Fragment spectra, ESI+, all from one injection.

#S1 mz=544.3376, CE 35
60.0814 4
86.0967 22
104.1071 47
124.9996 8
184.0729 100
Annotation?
Lipid: LPC 20:4 (C28H50NO7P, [M+H]+). The chain is known only by its carbons and double bonds. It comes off at 117 s.
Peak formulas, by exact mass: m/z 60.0814 C3H10N+ | m/z 86.0967 C5H12N+ | m/z 104.1071 C5H14NO+ | m/z 124.9996 C2H6O4P+ | m/z 184.0729 C5H15NO4P+

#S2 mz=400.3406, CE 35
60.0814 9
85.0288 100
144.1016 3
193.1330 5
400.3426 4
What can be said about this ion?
Ion formula C23H46NO4+; adduct and structure open. Class: Fatty Acyls. (p = 1.00). It comes off at 123 s.
Peak formulas, by exact mass: m/z 60.0814 C3H10N+ | m/z 85.0288 C4H5O2+ | m/z 400.3426 C23H46NO4+ (precursor)

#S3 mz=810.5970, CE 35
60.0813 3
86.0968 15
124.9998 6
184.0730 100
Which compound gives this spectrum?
Likely formula C46H84NO8P ([M+H]+, ion C46H85NO8P+). Class: Glycerophospholipids. (p = 0.94). It comes off at 126 s.
Peak formulas, by exact mass: m/z 86.0968 C5H12N+ | m/z 124.9998 C2H6O4P+ | m/z 184.0730 C5H15NO4P+

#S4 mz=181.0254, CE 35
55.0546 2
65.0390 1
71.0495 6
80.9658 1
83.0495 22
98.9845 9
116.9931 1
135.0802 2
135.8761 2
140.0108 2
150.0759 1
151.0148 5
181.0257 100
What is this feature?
Ion formula C5H10O5P+; adduct and structure open. (p = 0.96). It comes off at 139 s.
Candidates for C5H9O5P [M+H]+, with the chance of each: O=P12OCC(CO)(CO1)CO2 31% | O=P1(O)OCC2(COC2)CO1 (in silico) 6% | not listed 63%
Peak formulas, by exact mass: m/z 55.0546 C4H7+ | m/z 65.0390 C5H5+ | m/z 71.0495 C4H7O+ | m/z 83.0495 C5H7O+ | m/z 98.9845 H4O4P+ | m/z 151.0148 C4H8O4P+ | m/z 181.0257 C5H10O5P+ (precursor)

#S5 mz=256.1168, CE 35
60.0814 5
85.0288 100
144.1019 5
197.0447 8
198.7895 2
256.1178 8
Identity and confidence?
Ion formula C12H18NO5+; adduct and structure open. (p = 0.99). It comes off at 210 s.
Peak formulas, by exact mass: m/z 60.0814 C3H10N+ | m/z 85.0288 C4H5O2+ | m/z 144.1019 C7H14NO2+ | m/z 197.0447 C9H9O5+ | m/z 256.1178 C12H18NO5+ (precursor)

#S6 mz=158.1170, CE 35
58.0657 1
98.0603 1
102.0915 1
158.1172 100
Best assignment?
Ion formula C8H16NO2+; adduct and structure open. (p = 0.98). It comes off at 216 s.
Candidates for C8H15NO2 [M+H]+, with the chance of each: N-ethyl-N-(2-oxopropyl)propanamide, CCC(=O)N(CC)CC(C)=O 11% | not listed 89%
Peak formulas, by exact mass: m/z 58.0657 C3H8N+ | m/z 98.0603 C5H8NO+ | m/z 102.0915 C5H12NO+ | m/z 158.1172 C8H16NO2+ (precursor)

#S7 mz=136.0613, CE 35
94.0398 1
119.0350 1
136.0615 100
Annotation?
Ion formula C5H6N5+; adduct and structure open. (p = 1.00). It comes off at 219 s.
Peak formulas, by exact mass: m/z 94.0398 C4H4N3+ | m/z 119.0350 C5H3N4+ | m/z 136.0615 C5H6N5+ (precursor)

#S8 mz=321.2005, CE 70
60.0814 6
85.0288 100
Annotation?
Formula C14H28N2O6 ([M+H]+), rings plus double bonds: 2. No structure assigned. It comes off at 278 s.
Peak formulas, by exact mass: m/z 60.0814 C3H10N+ | m/z 85.0288 C4H5O2+

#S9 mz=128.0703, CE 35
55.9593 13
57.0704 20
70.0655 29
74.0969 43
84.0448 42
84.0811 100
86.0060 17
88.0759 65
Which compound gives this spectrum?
Ion formula C6H10NO2+; adduct and structure open. (p = 0.99). It comes off at 352 s.
Peak formulas, by exact mass: m/z 57.0704 C4H9+ | m/z 70.0655 C4H8N+ | m/z 84.0448 C4H6NO+ | m/z 84.0811 C5H10N+

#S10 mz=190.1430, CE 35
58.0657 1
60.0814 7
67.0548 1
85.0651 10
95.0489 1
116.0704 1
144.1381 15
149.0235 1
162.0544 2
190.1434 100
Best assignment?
Ion formula C9H20NO3+; adduct and structure open. (p = 1.00). It comes off at 362 s.
Peak formulas, by exact mass: m/z 58.0657 C3H8N+ | m/z 60.0814 C3H10N+ | m/z 67.0548 C5H7+ | m/z 85.0651 C5H9O+ | m/z 95.0489 C6H7O+ | m/z 116.0704 C5H10NO2+ | m/z 144.1381 C8H18NO+ | m/z 190.1434 C9H20NO3+ (precursor)

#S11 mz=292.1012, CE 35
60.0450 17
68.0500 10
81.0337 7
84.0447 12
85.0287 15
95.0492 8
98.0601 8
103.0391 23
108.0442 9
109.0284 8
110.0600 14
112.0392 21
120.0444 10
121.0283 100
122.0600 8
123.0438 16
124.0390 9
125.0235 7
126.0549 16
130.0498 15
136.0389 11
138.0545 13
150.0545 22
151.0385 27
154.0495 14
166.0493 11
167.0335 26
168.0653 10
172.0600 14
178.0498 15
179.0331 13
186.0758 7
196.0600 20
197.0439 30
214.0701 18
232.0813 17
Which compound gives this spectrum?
N-acetylneuraminate, C11H19NO9, [M+H-H2O]+, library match (level 2). SMILES CC(=O)NC1C(O)CC(O)(C(=O)O)OC1C(O)C(O)CO. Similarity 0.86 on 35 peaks. It comes off at 371 s.
Peak formulas, by exact mass: m/z 60.0450 C2H6NO+ | m/z 84.0447 C4H6NO+ | m/z 85.0287 C4H5O2+ | m/z 103.0391 C4H7O3+ | m/z 110.0600 C6H8NO+ | m/z 112.0392 C5H6NO2+ | m/z 120.0444 C7H6NO+ | m/z 121.0283 C7H5O2+ | m/z 122.0600 C7H8NO+ | m/z 123.0438 C7H7O2+ | m/z 124.0390 C6H6NO2+ | m/z 125.0235 C6H5O3+ | m/z 126.0549 C6H8NO2+ | m/z 130.0498 C5H8NO3+ | m/z 136.0389 C7H6NO2+ | m/z 138.0545 C7H8NO2+ | m/z 150.0545 C8H8NO2+ | m/z 151.0385 C8H7O3+ | m/z 154.0495 C7H8NO3+ | m/z 166.0493 C8H8NO3+ | m/z 167.0335 C8H7O4+ | m/z 168.0653 C8H10NO3+ | m/z 172.0600 C7H10NO4+ | m/z 178.0498 C9H8NO3+ | m/z 179.0331 C9H7O4+ | m/z 186.0758 C8H12NO4+ | m/z 196.0600 C9H10NO4+ | m/z 197.0439 C9H9O5+ | m/z 214.0701 C9H12NO5+ | m/z 232.0813 C9H14NO6+

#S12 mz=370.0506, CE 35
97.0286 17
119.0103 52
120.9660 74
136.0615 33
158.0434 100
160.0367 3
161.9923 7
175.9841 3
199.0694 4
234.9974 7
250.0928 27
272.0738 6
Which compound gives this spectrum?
[M+Na]+, C10H14N5O7P, c1nc(N)c2ncn(C3OC(COP(=O)(O)O)C(O)C3O)c2n1, adenosine 5'-monophosphate [level 2]. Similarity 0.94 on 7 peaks. It comes off at 402 s.
Peak formulas, by exact mass: m/z 97.0286 C5H5O2+ | m/z 119.0103 C5H4NaO2+ | m/z 136.0615 C5H6N5+ protonated adenine | m/z 158.0434 C5H5N5Na+

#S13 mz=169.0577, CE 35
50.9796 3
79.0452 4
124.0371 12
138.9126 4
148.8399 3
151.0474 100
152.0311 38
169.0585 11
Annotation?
[M+Na]+ of C5H10N2O3: Glutamine, NC(=O)CCC(N)C(=O)O. Class: Carboxylic acids and derivatives. (p = 0.94). It comes off at 412 s.
Candidates for C5H10N2O3 [M+Na]+, with the chance of each: Glutamine, NC(=O)CCC(N)C(=O)O 94% | not listed 6%
Peak formulas, by exact mass: m/z 124.0371 C4H7NNaO2+ | m/z 151.0474 C5H8N2NaO2+ | m/z 152.0311 C5H7NNaO3+ | m/z 169.0585 C5H10N2NaO3+ (precursor)

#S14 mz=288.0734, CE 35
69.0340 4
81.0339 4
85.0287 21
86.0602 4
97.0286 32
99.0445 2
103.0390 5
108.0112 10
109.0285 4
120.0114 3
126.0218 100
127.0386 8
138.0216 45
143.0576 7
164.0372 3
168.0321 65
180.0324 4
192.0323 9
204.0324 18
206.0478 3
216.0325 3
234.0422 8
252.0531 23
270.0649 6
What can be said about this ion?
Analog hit: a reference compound | O=S(=O)(O)CCNCC(O)C(O)C(O)CO | [M+H]+ | delta +27.9949 | +CO. 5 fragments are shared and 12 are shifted. Likely C8H17NO8S, observed as [M+H]+. The scaffold is a hypothesis. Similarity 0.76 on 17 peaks. It comes off at 418 s.
Peak formulas, by exact mass: m/z 69.0340 C4H5O+ | m/z 81.0339 C5H5O+ | m/z 97.0286 C5H5O2+ | m/z 99.0445 C5H7O2+ | m/z 108.0112 C2H6NO2S+ | m/z 109.0285 C6H5O2+ | m/z 120.0114 C3H6NO2S+ | m/z 126.0218 C2H8NO3S+ | m/z 127.0386 C6H7O3+ | m/z 138.0216 C3H8NO3S+ | m/z 164.0372 C5H10NO3S+ | m/z 168.0321 C4H10NO4S+ | m/z 180.0324 C5H10NO4S+ | m/z 192.0323 C6H10NO4S+ | m/z 204.0324 C7H10NO4S+ | m/z 206.0478 C7H12NO4S+ | m/z 216.0325 C8H10NO4S+ | m/z 234.0422 C8H12NO5S+ | m/z 252.0531 C8H14NO6S+ | m/z 270.0649 C8H16NO7S+

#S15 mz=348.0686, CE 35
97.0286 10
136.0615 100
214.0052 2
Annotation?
3'-AMP, Nc1ncnc2c1ncn2C1OC(CO)C(OP(=O)(O)O)C1O or a close isomer (C10H14N5O7P, [M+H]+). (p = 0.93). It comes off at 442 s.
Candidates for C10H14N5O7P [M+H]+, with the chance of each: 2'-Adenylic acid, Nc1ncnc2c1ncn2C1OC(CO)C(O)C1OP(=O)(O)O 30% | 3'-AMP, Nc1ncnc2c1ncn2C1OC(CO)C(OP(=O)(O)O)C1O 22% | adenosine 5'-monophosphate, Nc1ncnc2c1ncn2C1OC(COP(=O)(O)O)C(O)C1O 3% | not listed 45%
Peak formulas, by exact mass: m/z 97.0286 C5H5O2+ | m/z 136.0615 C5H6N5+

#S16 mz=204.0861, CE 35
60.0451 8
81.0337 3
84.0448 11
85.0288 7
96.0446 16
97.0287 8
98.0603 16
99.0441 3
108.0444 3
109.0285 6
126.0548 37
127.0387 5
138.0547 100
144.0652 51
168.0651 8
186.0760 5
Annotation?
Ion formula C8H14NO5+; adduct and structure open. Class: Organooxygen compounds. (p = 1.00). It comes off at 484 s.
Peak formulas, by exact mass: m/z 60.0451 C2H6NO+ | m/z 84.0448 C4H6NO+ | m/z 85.0288 C4H5O2+ | m/z 96.0446 C5H6NO+ | m/z 97.0287 C5H5O2+ | m/z 98.0603 C5H8NO+ | m/z 109.0285 C6H5O2+ | m/z 126.0548 C6H8NO2+ | m/z 127.0387 C6H7O3+ | m/z 138.0547 C7H8NO2+ | m/z 144.0652 C6H10NO3+ | m/z 168.0651 C8H10NO3+ | m/z 186.0760 C8H12NO4+

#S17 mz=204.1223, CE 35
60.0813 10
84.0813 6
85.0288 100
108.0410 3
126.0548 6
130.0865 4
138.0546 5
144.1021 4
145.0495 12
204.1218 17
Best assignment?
[M+H]+ of Acetylcarnitine (C9H17NO4); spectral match. CC(=O)OC(CC(=O)[O-])C[N+](C)(C)C. (Lipids and lipid-like molecules / Fatty Acyls). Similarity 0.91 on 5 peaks. It comes off at 507 s.
Peak formulas, by exact mass: m/z 60.0813 C3H10N+ protonated trimethylamine | m/z 84.0813 C5H10N+ | m/z 85.0288 C4H5O2+ acylcarnitine marker | m/z 144.1021 C7H14NO2+ | m/z 145.0495 C6H9O4+ | m/z 204.1218 C9H18NO4+ (precursor)

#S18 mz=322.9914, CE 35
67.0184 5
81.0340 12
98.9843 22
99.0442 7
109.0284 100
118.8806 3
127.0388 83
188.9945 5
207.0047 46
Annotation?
Ion formula C6H13O11P2+; adduct and structure open. Class: Organooxygen compounds. (p = 1.00). It comes off at 656 s.
Candidates for C6H14O12P2 [M+H-H2O]+, with the chance of each: Fosfructose, O=P(O)(O)OCC1OC(O)(COP(=O)(O)O)C(O)C1O 30% | 1,6-di-O-phosphono-fructose, O=C(COP(=O)(O)O)C(O)C(O)C(O)COP(=O)(O)O 7% | not listed 63%
Peak formulas, by exact mass: m/z 67.0184 C4H3O+ | m/z 81.0340 C5H5O+ | m/z 98.9843 H4O4P+ | m/z 99.0442 C5H7O2+ | m/z 109.0284 C6H5O2+ | m/z 127.0388 C6H7O3+

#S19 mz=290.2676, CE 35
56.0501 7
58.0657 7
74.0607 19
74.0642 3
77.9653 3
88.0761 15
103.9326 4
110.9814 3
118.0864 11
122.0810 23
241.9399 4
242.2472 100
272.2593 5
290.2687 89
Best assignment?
Likely formula C16H35NO3 ([M+H]+, ion C16H36NO3+). Class: Organonitrogen compounds. (p = 0.88). It comes off at 1386 s.
Candidates for C16H35NO3 [M+H]+, with the chance of each: N,N-bis(2-hydroxyethyl)dodecan-1-amine oxide, CCCCCCCCCCCC[N+]([O-])(CCO)CCO 49% | not listed 51%
Peak formulas, by exact mass: m/z 56.0501 C3H6N+ | m/z 58.0657 C3H8N+ | m/z 74.0607 C3H8NO+ | m/z 88.0761 C4H10NO+ | m/z 118.0864 C5H12NO2+ | m/z 122.0810 C4H12NO3+ | m/z 242.2472 C15H32NO+ | m/z 272.2593 C16H34NO2+ | m/z 290.2687 C16H36NO3+ (precursor)

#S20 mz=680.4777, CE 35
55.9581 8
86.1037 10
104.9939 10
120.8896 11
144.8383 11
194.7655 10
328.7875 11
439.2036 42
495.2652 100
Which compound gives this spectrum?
Ion formula C42H67NO4P+; adduct and structure open. Another ion of the same compound would help confirm this. (p = 0.96). It comes off at 1402 s.
Peak formulas, by exact mass: m/z 439.2036 C26H32O4P+ | m/z 495.2652 C30H40O4P+

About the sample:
Source: Mus musculus
Mass spectrometer: Thermo Q Exactive Orbitrap
Study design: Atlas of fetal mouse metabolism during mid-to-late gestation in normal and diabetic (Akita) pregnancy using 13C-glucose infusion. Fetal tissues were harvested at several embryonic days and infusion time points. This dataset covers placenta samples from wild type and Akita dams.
Sample metadata: genotype: Akita (diabetic dam); material: placenta; method: HILIC, polarity switching, 13C-glucose tracing; chromatography: HILIC; SeQuant ZIC-HILIC (150 x 2.1mm,5um)
Project: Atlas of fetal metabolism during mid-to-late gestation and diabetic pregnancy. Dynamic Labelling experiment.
